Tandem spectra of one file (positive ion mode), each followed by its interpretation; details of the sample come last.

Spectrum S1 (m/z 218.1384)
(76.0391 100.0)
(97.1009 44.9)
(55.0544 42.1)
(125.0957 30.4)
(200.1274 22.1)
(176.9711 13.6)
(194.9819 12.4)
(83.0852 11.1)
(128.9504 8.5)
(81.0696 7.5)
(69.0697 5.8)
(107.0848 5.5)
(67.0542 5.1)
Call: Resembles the [M+H]+ spectrum of 3-hydroxynonanoyl glycine (CCCCCCC(O)CC(=O)NCC(=O)O, m/z 232.1543); the precursor differs by -CH2. (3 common, 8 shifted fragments) So [M+H]+ of C10H19NO4. Probably one CH2 fewer (demethylated form or lower homolog); the site is not known. Treat the relationship as a lead only. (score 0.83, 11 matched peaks). Observed at 4.5 min.
Peak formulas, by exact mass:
  55.0544 = C4H7+
  67.0542 = C5H7+
  69.0697 = C5H9+
  76.0391 = C2H6NO2+
  81.0696 = C6H9+
  83.0852 = C6H11+
  97.1009 = C7H13+
  107.0848 = C8H11+
  125.0957 = C8H13O+
  200.1274 = C10H18NO3+

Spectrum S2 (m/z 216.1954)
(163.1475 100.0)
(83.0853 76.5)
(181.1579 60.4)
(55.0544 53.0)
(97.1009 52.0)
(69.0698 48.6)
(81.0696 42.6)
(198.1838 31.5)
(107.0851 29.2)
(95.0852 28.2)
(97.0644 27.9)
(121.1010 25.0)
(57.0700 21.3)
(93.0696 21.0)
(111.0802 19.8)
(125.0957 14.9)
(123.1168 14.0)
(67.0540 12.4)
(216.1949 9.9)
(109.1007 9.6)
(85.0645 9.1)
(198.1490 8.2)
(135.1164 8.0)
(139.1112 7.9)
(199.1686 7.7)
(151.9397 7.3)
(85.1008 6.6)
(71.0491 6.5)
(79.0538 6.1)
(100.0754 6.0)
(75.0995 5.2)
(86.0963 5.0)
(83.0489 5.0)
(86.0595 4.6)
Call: Composition C12H26NO2+; not identified further. Class: Fatty Acyls. Observed at 5.2 min.
Peak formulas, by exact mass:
  55.0544 = C4H7+
  57.0700 = C4H9+
  67.0540 = C5H7+
  69.0698 = C5H9+
  71.0491 = C4H7O+
  79.0538 = C6H7+
  81.0696 = C6H9+
  83.0489 = C5H7O+
  83.0853 = C6H11+
  85.0645 = C5H9O+
  85.1008 = C6H13+
  86.0595 = C4H8NO+
  86.0963 = C5H12N+
  93.0696 = C7H9+
  95.0852 = C7H11+
  97.0644 = C6H9O+
  97.1009 = C7H13+
  100.0754 = C5H10NO+
  107.0851 = C8H11+
  109.1007 = C8H13+
  111.0802 = C7H11O+
  121.1010 = C9H13+
  123.1168 = C9H15+
  135.1164 = C10H15+
  139.1112 = C9H15O+
  163.1475 = C12H19+
  181.1579 = C12H21O+
  198.1838 = C12H24NO+
  199.1686 = C12H23O2+
  216.1949 = C12H26NO2+ (precursor)

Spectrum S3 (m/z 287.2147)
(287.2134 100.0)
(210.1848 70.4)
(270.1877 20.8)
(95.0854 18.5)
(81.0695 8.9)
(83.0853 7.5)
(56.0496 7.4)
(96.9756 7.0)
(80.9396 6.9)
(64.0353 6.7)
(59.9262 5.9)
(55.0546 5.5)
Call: Composition C15H31N2OS+; not identified further. Observed at 4.8 min.
Peak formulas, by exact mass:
  55.0546 = C4H7+
  56.0496 = C3H6N+
  81.0695 = C6H9+
  83.0853 = C6H11+
  95.0854 = C7H11+
  210.1848 = C13H24NO+
  270.1877 = C15H28NOS+
  287.2134 = C15H31N2OS+ (precursor)

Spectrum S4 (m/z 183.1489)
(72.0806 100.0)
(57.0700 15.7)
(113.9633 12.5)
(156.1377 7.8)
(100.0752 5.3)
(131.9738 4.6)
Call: C10H19N2O+; most likely C10H18N2O as [M+H]+. No structure assigned. Observed at 4.9 min.
Peak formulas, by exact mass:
  57.0700 = C4H9+
  72.0806 = C4H10N+
  100.0752 = C5H10NO+
  156.1377 = C9H18NO+

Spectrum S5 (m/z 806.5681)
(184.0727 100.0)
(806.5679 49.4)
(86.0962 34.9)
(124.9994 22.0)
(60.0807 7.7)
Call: Lipid: PC 38:6 (C46H80NO8P, [M+H]+). Sum composition; the individual chains are not resolved. Observed at 5.1 min.
Peak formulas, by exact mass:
  60.0807 = C3H10N+
  86.0962 = C5H12N+
  124.9994 = C2H6O4P+
  184.0727 = C5H15NO4P+
  806.5679 = C46H81NO8P+ (precursor)

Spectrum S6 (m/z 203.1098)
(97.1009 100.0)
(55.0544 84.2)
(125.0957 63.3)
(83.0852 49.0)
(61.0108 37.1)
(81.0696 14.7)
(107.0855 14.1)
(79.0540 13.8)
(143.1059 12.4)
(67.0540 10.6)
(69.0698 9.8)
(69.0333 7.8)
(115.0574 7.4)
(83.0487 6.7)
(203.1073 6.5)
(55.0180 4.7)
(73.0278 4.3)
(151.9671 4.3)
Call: Composition C10H19O2S+; not identified further. Observed at 4.5 min.
Peak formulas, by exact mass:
  55.0180 = C3H3O+
  55.0544 = C4H7+
  61.0108 = C2H5S+
  67.0540 = C5H7+
  69.0333 = C4H5O+
  69.0698 = C5H9+
  73.0278 = C3H5O2+
  79.0540 = C6H7+
  81.0696 = C6H9+
  83.0487 = C5H7O+
  83.0852 = C6H11+
  97.1009 = C7H13+
  107.0855 = C8H11+
  115.0574 = C6H11S+
  125.0957 = C8H13O+
  143.1059 = C8H15O2+
  203.1073 = C10H19O2S+ (precursor)

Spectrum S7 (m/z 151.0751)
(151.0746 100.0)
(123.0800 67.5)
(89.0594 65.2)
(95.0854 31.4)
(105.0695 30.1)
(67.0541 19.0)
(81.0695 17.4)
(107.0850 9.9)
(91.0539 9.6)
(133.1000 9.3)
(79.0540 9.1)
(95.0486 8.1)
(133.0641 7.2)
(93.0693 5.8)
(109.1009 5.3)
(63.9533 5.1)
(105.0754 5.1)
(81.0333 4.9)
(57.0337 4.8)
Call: Composition C9H11O2+; not identified further. Observed at 4.6 min.
Peak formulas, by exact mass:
  57.0337 = C3H5O+
  67.0541 = C5H7+
  79.0540 = C6H7+
  81.0333 = C5H5O+
  81.0695 = C6H9+
  91.0539 = C7H7+
  93.0693 = C7H9+
  95.0486 = C6H7O+
  95.0854 = C7H11+
  105.0695 = C8H9+
  107.0850 = C8H11+
  123.0800 = C8H11O+
  133.0641 = C9H9O+
  151.0746 = C9H11O2+ (precursor)

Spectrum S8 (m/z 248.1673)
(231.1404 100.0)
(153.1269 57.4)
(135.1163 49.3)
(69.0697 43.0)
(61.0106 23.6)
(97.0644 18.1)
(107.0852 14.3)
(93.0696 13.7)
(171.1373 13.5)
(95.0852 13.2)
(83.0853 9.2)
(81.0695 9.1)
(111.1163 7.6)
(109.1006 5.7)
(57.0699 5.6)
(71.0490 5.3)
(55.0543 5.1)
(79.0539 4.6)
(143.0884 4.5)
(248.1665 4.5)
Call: Composition C12H26NO2S+; not identified further. Observed at 5.2 min.
Peak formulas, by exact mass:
  55.0543 = C4H7+
  57.0699 = C4H9+
  61.0106 = C2H5S+
  69.0697 = C5H9+
  71.0490 = C4H7O+
  79.0539 = C6H7+
  81.0695 = C6H9+
  83.0853 = C6H11+
  93.0696 = C7H9+
  95.0852 = C7H11+
  97.0644 = C6H9O+
  107.0852 = C8H11+
  109.1006 = C8H13+
  111.1163 = C8H15+
  135.1163 = C10H15+
  143.0884 = C8H15S+
  153.1269 = C10H17O+
  171.1373 = C10H19O2+
  231.1404 = C12H23O2S+
  248.1665 = C12H26NO2S+ (precursor)

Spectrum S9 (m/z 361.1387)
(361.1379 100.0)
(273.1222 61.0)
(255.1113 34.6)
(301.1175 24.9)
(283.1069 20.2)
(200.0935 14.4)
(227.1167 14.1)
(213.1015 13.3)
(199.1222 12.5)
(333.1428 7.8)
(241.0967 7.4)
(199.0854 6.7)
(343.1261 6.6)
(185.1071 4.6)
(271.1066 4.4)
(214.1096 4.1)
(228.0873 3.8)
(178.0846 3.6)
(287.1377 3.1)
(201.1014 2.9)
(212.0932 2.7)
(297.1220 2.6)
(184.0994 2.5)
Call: C18H21N2O6+; most likely C18H20N2O6 as [M+H]+. No structure assigned. Observed at 4.4 min.
Candidates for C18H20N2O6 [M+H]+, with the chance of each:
  CC1=C(CCC(=O)O)C(=Cc2[nH]c(C=O)c(C)c2CCC(=O)O)NC1=O (in silico) 9%
  Cc1c(-c2[nH]c(C=O)c(CCC(=O)O)c2C)[nH]c(C=O)c1CCC(=O)O (in silico) 3%
  Cc1c(C=O)[nH]c(-c2[nH]c(C=O)c(C)c2CCC(=O)O)c1CCC(=O)O (in silico) 3%
  none of these 85%
Peak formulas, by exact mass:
  185.1071 = C12H13N2+
  199.0854 = C12H11N2O+
  199.1222 = C13H15N2+
  200.0935 = C12H12N2O+•
  201.1014 = C12H13N2O+
  213.1015 = C13H13N2O+
  227.1167 = C14H15N2O+
  241.0967 = C14H13N2O2+
  255.1113 = C15H15N2O2+
  271.1066 = C15H15N2O3+
  273.1222 = C15H17N2O3+
  283.1069 = C16H15N2O3+
  287.1377 = C16H19N2O3+
  297.1220 = C17H17N2O3+
  301.1175 = C16H17N2O4+
  333.1428 = C17H21N2O5+
  361.1379 = C18H21N2O6+ (precursor)

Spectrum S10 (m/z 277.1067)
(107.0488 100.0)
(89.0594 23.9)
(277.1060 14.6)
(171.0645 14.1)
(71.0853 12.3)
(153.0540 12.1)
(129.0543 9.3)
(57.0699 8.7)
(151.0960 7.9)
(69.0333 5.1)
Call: C15H17O5+; most likely C15H16O5 as [M+H]+. No structure assigned. Observed at 4.7 min.
Candidates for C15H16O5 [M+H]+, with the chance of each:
  O=C(CCc1ccc(O)cc1)C1=C(O)CC(O)CC1=O (in silico) 16%
  none of these 84%
Peak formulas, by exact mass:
  57.0699 = C4H9+
  69.0333 = C4H5O+
  71.0853 = C5H11+
  89.0594 = C4H9O2+
  107.0488 = C7H7O+
  129.0543 = C6H9O3+
  153.0540 = C8H9O3+
  171.0645 = C8H11O4+
  277.1060 = C15H17O5+ (precursor)

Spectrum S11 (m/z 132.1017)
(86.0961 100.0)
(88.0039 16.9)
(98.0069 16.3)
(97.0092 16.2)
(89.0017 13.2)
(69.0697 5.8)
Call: C6H14NO2+; most likely C6H13NO2 as [M+H]+. No structure assigned. Class: Carboxylic acids and derivatives. Observed at 4.6 min.
Candidates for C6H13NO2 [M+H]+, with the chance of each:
  Leucine, CC(C)CC(N)C(=O)O 13%
  Isoleucine, CCC(C)C(N)C(=O)O 6%
  Norleucine, CCCCC(N)C(=O)O 4%
  none of these 77%
Peak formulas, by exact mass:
  69.0697 = C5H9+
  86.0961 = C5H12N+

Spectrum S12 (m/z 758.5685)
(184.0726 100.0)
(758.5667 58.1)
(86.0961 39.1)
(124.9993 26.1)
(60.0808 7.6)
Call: [M+H]+ of PC 34:2, C42H80NO8P (rule-based lipid annotation). Observed at 4.6 min.
Peak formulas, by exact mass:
  60.0808 = C3H10N+
  86.0961 = C5H12N+
  124.9993 = C2H6O4P+
  184.0726 = C5H15NO4P+
  758.5667 = C42H81NO8P+ (precursor)

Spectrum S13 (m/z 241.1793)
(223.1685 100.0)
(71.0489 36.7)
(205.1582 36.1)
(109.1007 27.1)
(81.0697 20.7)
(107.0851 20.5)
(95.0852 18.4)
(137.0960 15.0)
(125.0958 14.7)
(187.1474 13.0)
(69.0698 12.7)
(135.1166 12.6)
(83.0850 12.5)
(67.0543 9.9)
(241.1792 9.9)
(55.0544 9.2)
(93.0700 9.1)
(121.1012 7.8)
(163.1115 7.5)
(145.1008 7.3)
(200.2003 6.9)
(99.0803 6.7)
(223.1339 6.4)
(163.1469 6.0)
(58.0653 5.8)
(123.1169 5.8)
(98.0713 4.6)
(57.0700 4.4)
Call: C14H25O3+; most likely C14H24O3 as [M+H]+. No structure assigned. Observed at 5.1 min.
Peak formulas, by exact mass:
  55.0544 = C4H7+
  57.0700 = C4H9+
  67.0543 = C5H7+
  69.0698 = C5H9+
  71.0489 = C4H7O+
  81.0697 = C6H9+
  83.0850 = C6H11+
  93.0700 = C7H9+
  95.0852 = C7H11+
  99.0803 = C6H11O+
  107.0851 = C8H11+
  109.1007 = C8H13+
  121.1012 = C9H13+
  123.1169 = C9H15+
  125.0958 = C8H13O+
  135.1166 = C10H15+
  137.0960 = C9H13O+
  145.1008 = C11H13+
  163.1115 = C11H15O+
  163.1469 = C12H19+
  187.1474 = C14H19+
  205.1582 = C14H21O+
  223.1685 = C14H23O2+
  241.1792 = C14H25O3+ (precursor)

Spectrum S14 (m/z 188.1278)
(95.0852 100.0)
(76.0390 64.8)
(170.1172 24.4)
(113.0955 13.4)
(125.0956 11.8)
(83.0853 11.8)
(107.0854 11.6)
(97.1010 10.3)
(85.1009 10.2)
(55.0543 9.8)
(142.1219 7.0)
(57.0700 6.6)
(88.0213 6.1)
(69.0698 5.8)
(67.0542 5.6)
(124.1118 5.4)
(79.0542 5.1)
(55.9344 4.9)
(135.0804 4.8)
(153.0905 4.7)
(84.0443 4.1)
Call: Composition C9H18NO3+; not identified further. Observed at 4.7 min.
Peak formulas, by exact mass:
  55.0543 = C4H7+
  57.0700 = C4H9+
  67.0542 = C5H7+
  69.0698 = C5H9+
  76.0390 = C2H6NO2+
  79.0542 = C6H7+
  83.0853 = C6H11+
  84.0443 = C4H6NO+
  85.1009 = C6H13+
  95.0852 = C7H11+
  97.1010 = C7H13+
  107.0854 = C8H11+
  113.0955 = C7H13O+
  124.1118 = C8H14N+
  125.0956 = C8H13O+
  135.0804 = C9H11O+
  142.1219 = C8H16NO+
  153.0905 = C9H13O2+
  170.1172 = C9H16NO2+

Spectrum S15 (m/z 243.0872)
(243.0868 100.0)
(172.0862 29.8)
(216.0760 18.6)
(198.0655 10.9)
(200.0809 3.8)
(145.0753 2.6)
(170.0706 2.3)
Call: [M+H]+, C12H10N4O2, Cc1cc2nc3nc(O)nc(O)c3nc2cc1C, lumichrome [level 2] A positional isomer or stereoisomer could give the same spectrum. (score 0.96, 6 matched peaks). Observed at 4.5 min.
Peak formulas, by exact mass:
  145.0753 = C9H9N2+
  170.0706 = C10H8N3+
  172.0862 = C10H10N3+
  198.0655 = C11H8N3O+
  200.0809 = C11H10N3O+
  216.0760 = C11H10N3O2+
  243.0868 = C12H11N4O2+ (precursor)

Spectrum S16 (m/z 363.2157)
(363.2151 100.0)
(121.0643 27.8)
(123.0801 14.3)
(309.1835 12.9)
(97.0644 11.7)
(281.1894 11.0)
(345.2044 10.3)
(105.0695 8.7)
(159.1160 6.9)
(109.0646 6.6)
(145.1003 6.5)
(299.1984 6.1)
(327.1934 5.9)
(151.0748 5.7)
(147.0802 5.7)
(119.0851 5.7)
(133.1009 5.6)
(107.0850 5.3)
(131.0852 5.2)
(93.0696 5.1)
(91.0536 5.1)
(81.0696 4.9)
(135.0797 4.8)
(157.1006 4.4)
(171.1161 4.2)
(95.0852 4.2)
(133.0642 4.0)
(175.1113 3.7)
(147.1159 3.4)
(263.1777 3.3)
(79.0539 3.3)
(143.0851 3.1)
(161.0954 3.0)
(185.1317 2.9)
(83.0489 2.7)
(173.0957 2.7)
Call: C21H31O5+; most likely C21H30O5 as [M+H]+. No structure assigned. Class: Steroids and steroid derivatives. Observed at 5.2 min.
Candidates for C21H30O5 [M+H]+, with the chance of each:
  Hydrocortisone, CC12CCC(=O)C=C1CCC1C2C(O)CC2(C)C1CCC2(O)C(=O)CO 13%
  6-Hydroxycorticosterone, CC12CCC(=O)C=C1C(O)CC1C2C(O)CC2(C)C(C(=O)CO)CCC12 7%
  CC12CCC(=O)C=C1CCC1C2C(O)CC2(C=O)C(C(O)CO)CCC12 6%
  CC12CCC(=O)C=C1CCC1C2C(O)CC2(C)C(C(=O)C(O)O)CCC12 5%
  none of these 69%
Peak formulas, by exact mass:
  79.0539 = C6H7+
  81.0696 = C6H9+
  83.0489 = C5H7O+
  91.0536 = C7H7+
  93.0696 = C7H9+
  95.0852 = C7H11+
  97.0644 = C6H9O+
  105.0695 = C8H9+
  107.0850 = C8H11+
  109.0646 = C7H9O+
  119.0851 = C9H11+
  121.0643 = C8H9O+
  123.0801 = C8H11O+
  131.0852 = C10H11+
  133.0642 = C9H9O+
  133.1009 = C10H13+
  135.0797 = C9H11O+
  143.0851 = C11H11+
  145.1003 = C11H13+
  147.0802 = C10H11O+
  147.1159 = C11H15+
  151.0748 = C9H11O2+
  157.1006 = C12H13+
  159.1160 = C12H15+
  161.0954 = C11H13O+
  171.1161 = C13H15+
  173.0957 = C12H13O+
  175.1113 = C12H15O+
  185.1317 = C14H17+
  263.1777 = C20H23+
  281.1894 = C20H25O+
  309.1835 = C21H25O2+
  327.1934 = C21H27O3+
  345.2044 = C21H29O4+
  363.2151 = C21H31O5+ (precursor)

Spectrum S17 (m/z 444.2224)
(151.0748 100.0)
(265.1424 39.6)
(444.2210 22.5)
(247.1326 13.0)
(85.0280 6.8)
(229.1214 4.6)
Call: C21H34NO9+; most likely C21H30O9 as [M+NH4]+. No structure assigned. Observed at 4.6 min.
Candidates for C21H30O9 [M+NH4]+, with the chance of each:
  gamma-CEHC Glc, Cc1c(OC2OC(CO)C(O)C(O)C2O)cc2c(c1C)OC(C)(CCC(=O)O)CC2 37%
  none of these 63%
Peak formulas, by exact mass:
  85.0280 = C4H5O2+
  151.0748 = C9H11O2+
  229.1214 = C15H17O2+
  247.1326 = C15H19O3+
  265.1424 = C15H21O4+
  444.2210 = C21H34NO9+ (precursor)

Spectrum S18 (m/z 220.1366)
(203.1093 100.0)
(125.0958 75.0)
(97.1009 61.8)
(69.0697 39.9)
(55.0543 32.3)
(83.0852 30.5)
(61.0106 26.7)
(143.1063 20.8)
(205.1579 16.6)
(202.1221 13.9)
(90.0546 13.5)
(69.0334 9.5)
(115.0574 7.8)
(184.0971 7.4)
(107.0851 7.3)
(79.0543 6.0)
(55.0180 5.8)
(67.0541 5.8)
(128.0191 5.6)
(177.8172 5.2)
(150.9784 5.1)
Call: Composition C10H22NO2S+; not identified further. Observed at 4.6 min.
Peak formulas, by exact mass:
  55.0180 = C3H3O+
  55.0543 = C4H7+
  61.0106 = C2H5S+
  67.0541 = C5H7+
  69.0334 = C4H5O+
  69.0697 = C5H9+
  79.0543 = C6H7+
  83.0852 = C6H11+
  90.0546 = C3H8NO2+
  97.1009 = C7H13+
  107.0851 = C8H11+
  115.0574 = C6H11S+
  125.0958 = C8H13O+
  143.1063 = C8H15O2+
  203.1093 = C10H19O2S+

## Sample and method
Species: Mus musculus
MS platform: Q Exactive
Study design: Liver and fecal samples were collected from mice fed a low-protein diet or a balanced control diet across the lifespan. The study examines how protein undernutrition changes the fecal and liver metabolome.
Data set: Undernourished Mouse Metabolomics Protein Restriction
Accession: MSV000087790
